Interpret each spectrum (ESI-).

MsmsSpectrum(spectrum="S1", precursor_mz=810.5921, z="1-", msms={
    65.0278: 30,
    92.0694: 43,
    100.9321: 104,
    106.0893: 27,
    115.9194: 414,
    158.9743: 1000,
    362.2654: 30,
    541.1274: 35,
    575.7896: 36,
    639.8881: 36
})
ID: No annotation. RT = 20.5 min Energy setting: 21.5.

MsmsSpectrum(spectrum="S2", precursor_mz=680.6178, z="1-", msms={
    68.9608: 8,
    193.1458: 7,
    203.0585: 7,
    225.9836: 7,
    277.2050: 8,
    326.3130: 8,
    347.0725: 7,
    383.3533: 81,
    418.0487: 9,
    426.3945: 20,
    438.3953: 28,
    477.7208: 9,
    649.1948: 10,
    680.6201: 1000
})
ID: Fragments: 438.3953 C27H52NO3-, 383.3533 C24H47O3-. Likely formula C42H83NO5 ([M-H]-, ion C42H82NO5-). Class: Sphingolipids. (p = 0.91). RT = 20.7 min Energy setting: 21.5.

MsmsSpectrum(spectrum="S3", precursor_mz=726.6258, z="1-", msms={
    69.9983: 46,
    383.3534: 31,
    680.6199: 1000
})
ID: The ion is C43H84NO7-. Class: Sphingolipids. (p = 0.99). RT = 20.7 min Energy setting: 21.5.

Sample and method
Species: Solanum lycopersicum
Mass spectrometer: Thermo Q Exactive Plus Orbitrap
Run details: material: roots; method: C30 reversed phase, negative mode; extract: isopropanol/chloroform/methanol lipid extraction; strain: Moneymaker; treatment: hypoxia (48 h waterlogging); chromatography: Reversed phase; Thermo Accucore C30 (150 x 2.1mm,2.6um)
Project: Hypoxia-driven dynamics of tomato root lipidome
